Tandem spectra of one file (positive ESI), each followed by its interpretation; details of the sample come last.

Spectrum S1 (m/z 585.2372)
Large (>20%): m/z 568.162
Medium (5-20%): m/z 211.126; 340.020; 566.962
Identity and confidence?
No confident match or formula. Eluted at 37.6 min.

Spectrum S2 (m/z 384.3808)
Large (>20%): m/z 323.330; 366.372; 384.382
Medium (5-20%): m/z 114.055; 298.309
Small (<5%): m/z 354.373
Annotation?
C24H50NO2+; most likely C24H49NO2 as [M+H]+. No structure assigned. Estimated probability 0.80. Eluted at 37.7 min.
Assigned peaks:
- 298.309 C19H40NO+ (C5H10O lost)
- 323.330 C22H43O+ (C2H7NO lost)
- 354.373 C23H48NO+ (CH2O lost)
- 366.372 C24H48NO+ (H2O lost)
- 384.382 precursor
Structure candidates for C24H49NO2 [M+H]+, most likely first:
- 29% NAE 22:0, CCCCCCCCCCCCCCCCCCCCCC(=O)NCCO
- 71% none of these

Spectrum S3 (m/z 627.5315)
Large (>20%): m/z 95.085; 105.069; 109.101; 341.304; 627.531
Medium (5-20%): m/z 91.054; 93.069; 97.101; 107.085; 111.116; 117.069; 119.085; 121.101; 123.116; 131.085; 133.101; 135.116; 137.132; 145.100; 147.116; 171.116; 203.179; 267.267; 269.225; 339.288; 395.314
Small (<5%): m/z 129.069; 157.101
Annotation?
C41H71O4+; most likely C41H72O5 as [M+H-H2O]+. No structure assigned. Estimated probability 0.95. Eluted at 37.9 min.
Assigned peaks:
- 91.054 C7H7+
- 93.069 C7H9+
- 95.085 C7H11+
- 97.101 C7H13+
- 105.069 C8H9+
- 107.085 C8H11+
- 109.101 C8H13+
- 111.116 C8H15+
- 117.069 C9H9+
- 119.085 C9H11+
- 121.101 C9H13+
- 123.116 C9H15+
- 129.069 C10H9+
- 131.085 C10H11+
- 133.101 C10H13+
- 135.116 C10H15+
- 137.132 C10H17+
- 145.100 C11H13+
- 147.116 C11H15+
- 157.101 C12H13+
- 171.116 C13H15+
- 203.179 C15H23+
- 267.267 C18H35O+
- 269.225 C20H29+
- 339.288 C21H39O3+
- 341.304 C21H41O3+
- 395.314 C24H43O4+
- 627.531 precursor

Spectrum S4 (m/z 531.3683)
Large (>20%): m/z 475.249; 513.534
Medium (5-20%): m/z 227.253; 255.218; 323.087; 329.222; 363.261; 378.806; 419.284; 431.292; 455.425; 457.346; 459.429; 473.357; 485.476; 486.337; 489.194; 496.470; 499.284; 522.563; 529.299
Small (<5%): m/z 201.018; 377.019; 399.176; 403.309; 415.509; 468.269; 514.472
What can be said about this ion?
No annotation. Eluted at 38.0 min.

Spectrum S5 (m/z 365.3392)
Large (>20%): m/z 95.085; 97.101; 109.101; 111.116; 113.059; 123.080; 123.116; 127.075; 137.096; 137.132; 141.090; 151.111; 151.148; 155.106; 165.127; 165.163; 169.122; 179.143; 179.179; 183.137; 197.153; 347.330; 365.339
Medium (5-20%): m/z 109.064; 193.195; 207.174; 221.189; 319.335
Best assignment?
Composition C24H45O2+; not identified further. Estimated probability 0.96. Eluted at 38.0 min.
Assigned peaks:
- 95.085 C7H11+
- 97.101 C7H13+
- 109.064 C7H9O+
- 109.101 C8H13+
- 111.116 C8H15+
- 113.059 C6H9O2+
- 123.080 C8H11O+
- 123.116 C9H15+
- 127.075 C7H11O2+
- 137.096 C9H13O+
- 137.132 C10H17+
- 141.090 C8H13O2+
- 151.111 C10H15O+
- 151.148 C11H19+
- 155.106 C9H15O2+
- 165.127 C11H17O+
- 165.163 C12H21+
- 169.122 C10H17O2+
- 179.143 C12H19O+
- 179.179 C13H23+
- 183.137 C11H19O2+
- 193.195 C14H25+
- 197.153 C12H21O2+
- 207.174 C14H23O+
- 221.189 C15H25O+
- 319.335 C23H43+ (CH2O2 lost)
- 347.330 C24H43O+ (H2O lost)
- 365.339 precursor

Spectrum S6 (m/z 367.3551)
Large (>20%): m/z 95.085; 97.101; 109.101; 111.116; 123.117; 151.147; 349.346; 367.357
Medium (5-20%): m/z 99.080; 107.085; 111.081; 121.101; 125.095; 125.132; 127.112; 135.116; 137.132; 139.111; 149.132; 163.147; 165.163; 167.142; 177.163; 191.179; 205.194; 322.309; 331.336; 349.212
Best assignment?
Composition C24H47O2+; not identified further. Estimated probability 1.00. Eluted at 38.3 min.
Assigned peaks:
- 95.085 C7H11+
- 97.101 C7H13+
- 99.080 C6H11O+
- 107.085 C8H11+
- 109.101 C8H13+
- 111.081 C7H11O+
- 111.116 C8H15+
- 121.101 C9H13+
- 123.117 C9H15+
- 125.095 C8H13O+
- 125.132 C9H17+
- 127.112 C8H15O+
- 135.116 C10H15+
- 137.132 C10H17+
- 139.111 C9H15O+
- 149.132 C11H17+
- 151.147 C11H19+
- 163.147 C12H19+
- 165.163 C12H21+
- 167.142 C11H19O+
- 177.163 C13H21+
- 191.179 C14H23+
- 331.336 C24H43+ (2 H2O lost)
- 349.346 C24H45O+ (H2O lost)
- 367.357 precursor

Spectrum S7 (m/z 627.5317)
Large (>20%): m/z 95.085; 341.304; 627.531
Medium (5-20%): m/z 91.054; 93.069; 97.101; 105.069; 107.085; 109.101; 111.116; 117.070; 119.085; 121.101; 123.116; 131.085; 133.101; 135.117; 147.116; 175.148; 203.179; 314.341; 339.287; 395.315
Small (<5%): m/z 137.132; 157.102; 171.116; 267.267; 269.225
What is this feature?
C41H71O4+; most likely C41H72O5 as [M+H-H2O]+. No structure assigned. Estimated probability 0.95. Eluted at 39.0 min.
Assigned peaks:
- 91.054 C7H7+
- 93.069 C7H9+
- 95.085 C7H11+
- 97.101 C7H13+
- 105.069 C8H9+
- 107.085 C8H11+
- 109.101 C8H13+
- 111.116 C8H15+
- 117.070 C9H9+
- 119.085 C9H11+
- 121.101 C9H13+
- 123.116 C9H15+
- 131.085 C10H11+
- 133.101 C10H13+
- 135.117 C10H15+
- 137.132 C10H17+
- 147.116 C11H15+
- 171.116 C13H15+
- 175.148 C13H19+
- 203.179 C15H23+
- 267.267 C18H35O+
- 269.225 C20H29+
- 339.287 C21H39O3+
- 341.304 C21H41O3+
- 395.315 C24H43O4+
- 627.531 precursor

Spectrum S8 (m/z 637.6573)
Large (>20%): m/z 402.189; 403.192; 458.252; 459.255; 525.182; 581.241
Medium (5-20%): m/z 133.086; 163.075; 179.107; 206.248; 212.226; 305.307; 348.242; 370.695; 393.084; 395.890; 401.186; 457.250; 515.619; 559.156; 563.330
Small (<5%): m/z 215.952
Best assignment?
No confident match or formula. Eluted at 39.1 min.

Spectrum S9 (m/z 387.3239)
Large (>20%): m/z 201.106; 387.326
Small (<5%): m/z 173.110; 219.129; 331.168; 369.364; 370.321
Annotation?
No confident match or formula. Eluted at 39.2 min.

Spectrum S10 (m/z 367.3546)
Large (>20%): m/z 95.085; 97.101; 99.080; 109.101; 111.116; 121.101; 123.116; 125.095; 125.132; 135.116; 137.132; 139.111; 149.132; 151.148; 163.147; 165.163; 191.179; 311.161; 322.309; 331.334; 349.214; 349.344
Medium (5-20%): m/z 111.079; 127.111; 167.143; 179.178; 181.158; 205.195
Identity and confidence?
C24H47O2+; most likely C24H46O2 as [M+H]+. No structure assigned. Estimated probability 0.83. Eluted at 39.5 min.
Assigned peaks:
- 95.085 C7H11+
- 97.101 C7H13+
- 99.080 C6H11O+
- 109.101 C8H13+
- 111.079 C7H11O+
- 111.116 C8H15+
- 121.101 C9H13+
- 123.116 C9H15+
- 125.095 C8H13O+
- 125.132 C9H17+
- 127.111 C8H15O+
- 135.116 C10H15+
- 137.132 C10H17+
- 139.111 C9H15O+
- 149.132 C11H17+
- 151.148 C11H19+
- 163.147 C12H19+
- 165.163 C12H21+
- 167.143 C11H19O+
- 179.178 C13H23+
- 181.158 C12H21O+
- 191.179 C14H23+
- 331.334 C24H43+ (2 H2O lost)
- 349.344 C24H45O+ (H2O lost)

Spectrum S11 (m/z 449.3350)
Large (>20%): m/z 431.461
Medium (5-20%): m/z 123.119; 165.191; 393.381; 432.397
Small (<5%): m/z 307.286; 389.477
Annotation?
Unknown. Eluted at 39.6 min.

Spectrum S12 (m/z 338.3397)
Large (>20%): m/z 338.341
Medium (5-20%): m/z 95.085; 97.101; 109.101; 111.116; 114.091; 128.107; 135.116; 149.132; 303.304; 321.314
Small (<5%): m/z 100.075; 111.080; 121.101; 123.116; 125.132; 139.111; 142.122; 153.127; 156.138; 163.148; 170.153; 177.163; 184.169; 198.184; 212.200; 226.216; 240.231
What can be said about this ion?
C22H43NO, seen as [M+H]+: FA 22:1 amide. Eluted at 39.7 min.
Assigned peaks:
- 97.101 C7H13+
- 109.101 C8H13+
- 111.116 C8H15+
- 114.091 C6H12NO+
- 121.101 C9H13+
- 123.116 C9H15+
- 125.132 C9H17+
- 128.107 C7H14NO+
- 135.116 C10H15+
- 139.111 C9H15O+
- 142.122 C8H16NO+
- 149.132 C11H17+
- 153.127 C10H17O+
- 156.138 C9H18NO+
- 163.148 C12H19+
- 170.153 C10H20NO+
- 177.163 C13H21+
- 184.169 C11H22NO+
- 198.184 C12H24NO+
- 212.200 C13H26NO+
- 226.216 C14H28NO+
- 240.231 C15H30NO+ (C7H14 lost)
- 303.304 C22H39+ (H2O + NH3 lost)
- 321.314 C22H41O+ (NH3 lost)
- 338.341 precursor

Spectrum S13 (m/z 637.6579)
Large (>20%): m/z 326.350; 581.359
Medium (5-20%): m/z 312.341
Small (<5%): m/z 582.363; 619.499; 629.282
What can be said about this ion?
No confident match or formula. Eluted at 40.1 min.

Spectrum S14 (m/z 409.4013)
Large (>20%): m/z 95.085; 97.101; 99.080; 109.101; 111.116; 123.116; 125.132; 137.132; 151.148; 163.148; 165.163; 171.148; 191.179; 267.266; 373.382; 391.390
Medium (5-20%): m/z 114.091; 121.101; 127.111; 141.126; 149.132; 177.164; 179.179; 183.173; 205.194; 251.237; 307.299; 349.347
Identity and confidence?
C27H53O2+; most likely C27H52O2 as [M+H]+. No structure assigned. Estimated probability 0.92. Eluted at 40.3 min.
Assigned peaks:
- 95.085 C7H11+
- 97.101 C7H13+
- 99.080 C6H11O+
- 109.101 C8H13+
- 111.116 C8H15+
- 121.101 C9H13+
- 123.116 C9H15+
- 125.132 C9H17+
- 127.111 C8H15O+
- 137.132 C10H17+
- 141.126 C9H17O+
- 149.132 C11H17+
- 151.148 C11H19+
- 163.148 C12H19+
- 165.163 C12H21+
- 177.164 C13H21+
- 179.179 C13H23+
- 183.173 C12H23O+
- 191.179 C14H23+
- 205.194 C15H25+
- 267.266 C18H35O+
- 307.299 C21H39O+
- 349.347 C24H45O+ (C3H8O lost)
- 373.382 C27H49+ (2 H2O lost)

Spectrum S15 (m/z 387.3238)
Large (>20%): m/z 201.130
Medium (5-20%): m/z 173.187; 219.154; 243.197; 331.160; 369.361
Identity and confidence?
No annotation. Eluted at 40.4 min.

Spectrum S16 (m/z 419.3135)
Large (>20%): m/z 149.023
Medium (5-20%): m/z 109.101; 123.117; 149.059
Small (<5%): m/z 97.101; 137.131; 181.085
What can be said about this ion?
C26H43O4+; most likely C26H42O4 as [M+H]+. No structure assigned. Estimated probability 0.97. Eluted at 40.8 min.
Assigned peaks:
- 97.101 C7H13+
- 109.101 C8H13+
- 123.117 C9H15+
- 137.131 C10H17+
- 149.023 C8H5O3+
- 149.059 C9H9O2+
- 181.085 C10H13O3+
Structure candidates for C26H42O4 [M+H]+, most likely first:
- 24% Diisononyl phthalate, CC(C)CCCCCCOC(=O)c1ccccc1C(=O)OCCCCCCC(C)C
- 7% 2-(16-methylheptadecoxycarbonyl)benzoic acid, CC(C)CCCCCCCCCCCCCCCOC(=O)c1ccccc1C(=O)O
- 6% 2-octadecoxycarbonylbenzoic acid, CCCCCCCCCCCCCCCCCCOC(=O)c1ccccc1C(=O)O
- 4% Octyl decyl phthalate, CCCCCCCCCCOC(=O)c1ccccc1C(=O)OCCCCCCCC
- 3% bis(2,3-dimethylheptan-2-yl) benzene-1,2-dicarboxylate, CCCCC(C)C(C)(C)OC(=O)c1ccccc1C(=O)OC(C)(C)C(C)CCCC
- 56% none of these

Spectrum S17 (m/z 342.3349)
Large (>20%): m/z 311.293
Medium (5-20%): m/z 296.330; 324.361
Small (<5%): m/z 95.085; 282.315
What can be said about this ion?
Composition C21H44NO2+; not identified further. Estimated probability 1.00. Eluted at 41.1 min.
Assigned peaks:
- 95.085 C7H11+
- 282.315 C19H40N+ (C2H4O2 lost)
- 296.330 C20H42N+ (CH2O2 lost)
- 311.293 C20H39O2+ (CH5N lost)

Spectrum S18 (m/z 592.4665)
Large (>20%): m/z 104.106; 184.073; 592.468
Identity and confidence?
Lipid LPC O-24:1 (C32H66NO6P, [M+H]+); chains and positions are not fixed. Estimated probability 0.94. Eluted at 41.5 min.
Assigned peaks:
- 104.106 C5H14NO+
- 184.073 C5H15NO4P+
- 592.468 precursor

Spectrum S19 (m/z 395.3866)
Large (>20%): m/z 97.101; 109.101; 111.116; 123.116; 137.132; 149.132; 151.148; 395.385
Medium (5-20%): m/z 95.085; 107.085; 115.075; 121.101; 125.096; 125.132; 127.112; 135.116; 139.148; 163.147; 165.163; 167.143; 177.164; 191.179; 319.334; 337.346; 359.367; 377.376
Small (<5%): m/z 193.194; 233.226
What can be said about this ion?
C26H51O2+; most likely C26H50O2 as [M+H]+. No structure assigned. Estimated probability 0.77. Eluted at 42.2 min.
Assigned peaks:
- 95.085 C7H11+
- 97.101 C7H13+
- 107.085 C8H11+
- 109.101 C8H13+
- 111.116 C8H15+
- 115.075 C6H11O2+
- 121.101 C9H13+
- 123.116 C9H15+
- 125.096 C8H13O+
- 125.132 C9H17+
- 127.112 C8H15O+
- 135.116 C10H15+
- 137.132 C10H17+
- 139.148 C10H19+
- 149.132 C11H17+
- 151.148 C11H19+
- 163.147 C12H19+
- 165.163 C12H21+
- 167.143 C11H19O+
- 177.164 C13H21+
- 191.179 C14H23+
- 193.194 C14H25+
- 319.334 C23H43+ (C3H8O2 lost)
- 337.346 C23H45O+ (C3H6O lost)
- 359.367 C26H47+ (2 H2O lost)
- 377.376 C26H49O+ (H2O lost)
- 395.385 precursor

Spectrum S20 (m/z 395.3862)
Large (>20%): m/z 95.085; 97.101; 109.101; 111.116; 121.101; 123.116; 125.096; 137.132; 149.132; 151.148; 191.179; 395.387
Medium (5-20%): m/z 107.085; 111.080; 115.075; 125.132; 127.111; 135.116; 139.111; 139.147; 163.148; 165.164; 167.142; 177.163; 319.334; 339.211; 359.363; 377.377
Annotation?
C26H51O2+; most likely C26H50O2 as [M+H]+. No structure assigned. Estimated probability 0.77. Eluted at 43.2 min.
Assigned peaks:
- 95.085 C7H11+
- 97.101 C7H13+
- 107.085 C8H11+
- 109.101 C8H13+
- 111.080 C7H11O+
- 111.116 C8H15+
- 115.075 C6H11O2+
- 121.101 C9H13+
- 123.116 C9H15+
- 125.096 C8H13O+
- 125.132 C9H17+
- 127.111 C8H15O+
- 135.116 C10H15+
- 137.132 C10H17+
- 139.111 C9H15O+
- 139.147 C10H19+
- 149.132 C11H17+
- 151.148 C11H19+
- 163.148 C12H19+
- 165.164 C12H21+
- 167.142 C11H19O+
- 177.163 C13H21+
- 191.179 C14H23+
- 319.334 C23H43+ (C3H8O2 lost)
- 377.377 C26H49O+ (H2O lost)
- 395.387 precursor

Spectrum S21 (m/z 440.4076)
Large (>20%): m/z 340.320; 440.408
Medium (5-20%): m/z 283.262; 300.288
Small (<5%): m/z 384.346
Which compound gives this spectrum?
C27H54NO3+; most likely C27H53NO3 as [M+H]+. No structure assigned. Estimated probability 0.94. Eluted at 43.5 min.
Assigned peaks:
- 283.262 C18H35O2+
- 300.288 C18H38NO2+
- 340.320 C21H42NO2+
- 384.346 C23H46NO3+ (C4H8 lost)
- 440.408 precursor
Structure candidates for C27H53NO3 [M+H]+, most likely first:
- 20% CCCCCCCCCCCCCCCC(=O)OCCN1C(C)(C)CC(O)CC1(C)C (in silico)
- 80% none of these

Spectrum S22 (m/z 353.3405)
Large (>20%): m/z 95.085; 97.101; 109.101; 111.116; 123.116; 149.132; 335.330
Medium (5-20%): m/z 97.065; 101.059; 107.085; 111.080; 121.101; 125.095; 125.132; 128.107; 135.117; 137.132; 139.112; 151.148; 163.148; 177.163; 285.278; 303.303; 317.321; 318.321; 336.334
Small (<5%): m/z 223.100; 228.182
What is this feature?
C23H45O2+; most likely C23H44O2 as [M+H]+. No structure assigned. Estimated probability 0.82. Eluted at 43.5 min.
Assigned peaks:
- 95.085 C7H11+
- 97.065 C6H9O+
- 97.101 C7H13+
- 101.059 C5H9O2+
- 107.085 C8H11+
- 109.101 C8H13+
- 111.080 C7H11O+
- 111.116 C8H15+
- 121.101 C9H13+
- 123.116 C9H15+
- 125.095 C8H13O+
- 125.132 C9H17+
- 135.117 C10H15+
- 137.132 C10H17+
- 139.112 C9H15O+
- 149.132 C11H17+
- 151.148 C11H19+
- 163.148 C12H19+
- 177.163 C13H21+
- 285.278 C18H37O2+ (C5H8 lost)
- 303.303 C22H39+ (CH6O2 lost)
- 335.330 C23H43O+ (H2O lost)

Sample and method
Species: Homo sapiens
MS platform: LTQ Orbitrap Velos
Preparation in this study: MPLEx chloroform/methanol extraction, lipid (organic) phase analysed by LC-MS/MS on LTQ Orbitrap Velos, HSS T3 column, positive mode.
This injection: treatment: icMERS-CoV infection; material: primary human microvascular endothelial cells; method: lipidomics, positive mode, HSS T3 column, LTQ Orbitrap Velos; extract: MPLEx chloroform phase (lipids); time: 24 h
Dataset: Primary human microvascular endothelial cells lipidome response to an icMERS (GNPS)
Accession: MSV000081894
